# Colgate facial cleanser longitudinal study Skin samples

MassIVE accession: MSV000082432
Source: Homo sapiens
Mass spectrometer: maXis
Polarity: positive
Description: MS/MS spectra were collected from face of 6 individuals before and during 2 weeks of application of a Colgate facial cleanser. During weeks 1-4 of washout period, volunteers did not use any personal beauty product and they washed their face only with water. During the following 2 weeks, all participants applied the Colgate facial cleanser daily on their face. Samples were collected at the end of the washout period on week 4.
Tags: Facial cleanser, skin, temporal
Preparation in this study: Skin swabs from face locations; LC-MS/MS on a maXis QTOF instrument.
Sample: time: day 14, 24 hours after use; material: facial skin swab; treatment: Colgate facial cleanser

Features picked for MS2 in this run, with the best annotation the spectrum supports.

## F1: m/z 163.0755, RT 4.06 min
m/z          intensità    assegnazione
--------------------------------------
163.0750     999          precursor
105.0342     557          C7H5O+
131.0468     112
79.8863      41
Annotation?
Ion formula C10H11O2+; adduct and structure open. May be an in-source fragment. (p = 0.93)

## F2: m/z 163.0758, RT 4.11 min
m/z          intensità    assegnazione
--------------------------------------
163.0763     999          precursor
105.0336     226          C7H5O+
131.0531     63
103.0506     47
139.9795     40
122.1012     38
Annotation?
Ion formula C10H11O2+; adduct and structure open. May be an in-source fragment. (p = 0.99)

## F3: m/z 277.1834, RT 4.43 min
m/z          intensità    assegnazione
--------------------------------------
111.1166     999          C8H15+
125.1320     946          C9H17+
193.0886     778          C8H17O3S+
97.1001      639          C7H13+
233.1300     470
83.0841      463          C6H11+
99.1143      369
179.0741     355          C7H15O3S+
165.0562     273
85.1008      266          C6H13+
195.2067     250
259.1700     245
139.1526     243
207.1053     227          C9H19O3S+
95.0853      178          C7H11+
105.0663     158
277.1857     144          precursor
167.1044     142
What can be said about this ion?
Ion formula C14H29O3S+; adduct and structure open. (p = 0.97)

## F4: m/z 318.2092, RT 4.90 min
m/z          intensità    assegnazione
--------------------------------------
97.1010      999          C7H13+
111.1167     584          C8H15+
125.1310     368          C9H17+
83.0843      268          C6H11+
179.0723     190          C7H15O3S+
195.2113     188          C14H27+
139.1499     149
207.1059     144          C9H19O3S+
85.0980      136
221.1192     122          C10H21O3S+
193.0888     120          C8H17O3S+
99.0445      107          C5H7O2+
107.0697     93           C4H11O3+
109.0644     85           C7H9O+
273.1843     81
112.1225     79
151.0679     70
299.1730     70
Which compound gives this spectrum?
Ion formula C16H32NO3S+; adduct and structure open. (p = 0.91)

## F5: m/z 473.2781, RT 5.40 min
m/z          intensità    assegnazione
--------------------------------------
393.3194     999          C21H45O6+
239.1484     295          C10H23O6+
394.3238     242
133.0853     106          C6H13O3+
177.1121     50           C8H17O4+
240.1509     49
Which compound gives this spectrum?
C21H45O9S+; most likely C21H44O9S as [M+H]+. No structure assigned. Likely class: Organic sulfuric acids and derivatives. (p = 0.91).
Candidates for C21H44O9S [M+H]+, with the chance of each: CCCCCCCCCCCOCCOCCOCCOCCOCCOS(=O)(=O)O (in silico), p=20%; none of these, p=80%

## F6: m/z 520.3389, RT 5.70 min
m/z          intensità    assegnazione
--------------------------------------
520.3344     999          precursor
184.0723     811          C5H15NO4P+
251.0268     272
187.1547     265
104.1067     242          C5H14NO+
277.2201     227
148.1245     209
518.3105     190
283.1421     183
121.1031     176
143.1105     174
109.0711     162
168.1174     162
227.1589     160
217.1897     157
443.3334     157
189.1636     155          C14H21+
484.3633     150
What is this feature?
LPC 18:2, C26H50NO7P, [M+H]+; lysophosphatidylcholine by its class-specific fragments.

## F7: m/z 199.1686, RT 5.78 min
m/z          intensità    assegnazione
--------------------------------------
163.1484     999          C12H19+
199.1672     664          precursor
181.1579     542          C12H21O+
164.1514     247
129.0910     235          C7H13O2+
97.1015      183          C7H13+
97.0630      177
109.1008     165          C8H13+
125.0915     163
95.0857      158          C7H11+
115.0743     118          C6H11O2+
182.1637     117
123.1159     98           C9H15+
91.0517      95
96.0889      74
111.1007     61
Which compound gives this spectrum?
gamma-Dodecalactone, CCCCCCCCC1CCC(=O)O1 or a close isomer (C12H22O2, [M+H]+). Likely class: Lactones. (p = 1.00).
Candidates for C12H22O2 [M+H]+, with the chance of each: 5-Dodecanolide, CCCCCCCC1CCCC(=O)O1, p=11%; 7-Hexyloxepan-2-one, CCCCCCC1CCCCC(=O)O1, p=11%; 8-pentyloxocan-2-one, CCCCCC1CCCCCC(=O)O1, p=5%; gamma-Dodecalactone, CCCCCCCCC1CCC(=O)O1, p=4%; none of these, p=69%

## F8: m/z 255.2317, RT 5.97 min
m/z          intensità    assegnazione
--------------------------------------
237.2201     999          C16H29O+
255.2297     704          precursor
219.2120     576          C16H27+
238.2208     297
95.0871      183
139.1092     153
157.1250     149
153.1277     143          C10H17O+
199.1657     138
149.1307     137
135.1169     134          C10H15+
163.1440     134
97.0660      130          C6H9O+
185.1538     125          C11H21O2+
97.1033      122
83.0850      117          C6H11+
171.1425     116
167.1456     107
What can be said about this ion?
Ion formula C16H31O2+; adduct and structure open. (p = 1.00)

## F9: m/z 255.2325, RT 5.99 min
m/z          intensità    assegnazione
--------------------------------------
237.2209     999          C16H29O+
255.2301     600          precursor
219.2104     374          C16H27+
238.2240     168
163.1492     147
109.1007     143          C8H13+
167.1427     138          C11H19O+
143.1067     125          C8H15O2+
139.1101     122
97.0645      111          C6H9O+
181.1576     111          C12H21O+
185.1538     102          C11H21O2+
129.0896     82           C7H13O2+
220.2154     81
171.1371     79           C10H19O2+
199.1697     77           C12H23O2+
157.1217     75           C9H17O2+
135.1158     73           C10H15+
Identity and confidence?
Ion formula C16H31O2+; adduct and structure open. (p = 1.00)

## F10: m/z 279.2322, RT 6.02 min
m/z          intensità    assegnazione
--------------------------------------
279.2316     999          precursor
109.0999     201          C8H13+
95.0845      170          C7H11+
209.1537     107          C13H21O2+
137.1319     91           C10H17+
149.1333     82           C11H17+
93.0690      76           C7H9+
261.2200     75           C18H29O+
173.1325     72
177.1298     72
123.1198     72
151.1517     71
263.2357     68
223.1702     66           C14H23O2+
121.0996     63
163.1148     56
145.1022     55           C11H13+
113.0933     52
Annotation?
Ion formula C18H31O2+; adduct and structure open. (p = 1.00)

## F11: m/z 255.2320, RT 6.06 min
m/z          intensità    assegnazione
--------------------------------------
237.2217     999          C16H29O+
219.2115     573          C16H27+
255.2312     474          precursor
135.1192     154
238.2297     126
163.1465     125
167.1441     122          C11H19O+
121.1018     116          C9H13+
143.1075     114          C8H15O2+
111.0814     110          C7H11O+
181.1608     109
185.1534     102          C11H21O2+
115.0765     85           C6H11O2+
95.0823      83
125.0990     77
139.1145     76
171.1758     75
171.1384     72           C10H19O2+
Best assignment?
Lipid FA 16:1 (C16H30O2, [M+H]+); chains and positions are not fixed. (p = 0.92)

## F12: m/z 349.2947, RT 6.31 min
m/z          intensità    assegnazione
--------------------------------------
349.2944     999          precursor
195.1226     649          C8H19O5+
133.0876     191
89.0599      159
177.1134     149
243.2319     78           C15H31O2+
151.0965     66           C6H15O4+
107.0713     38           C4H11O3+
155.1770     29
Annotation?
C19H41O5+; most likely C19H40O5 as [M+H]+. No structure assigned. Likely class: Organooxygen compounds. (p = 0.95).
Candidates for C19H40O5 [M+H]+, with the chance of each: 2-[2-[2-(2-undecoxyethoxy)ethoxy]ethoxy]ethanol, CCCCCCCCCCCOCCOCCOCCOCCO, p=7%; 2-[2-[2-(2-undecan-2-yloxyethoxy)ethoxy]ethoxy]ethanol, CCCCCCCCCC(C)OCCOCCOCCOCCO, p=6%; none of these, p=87%
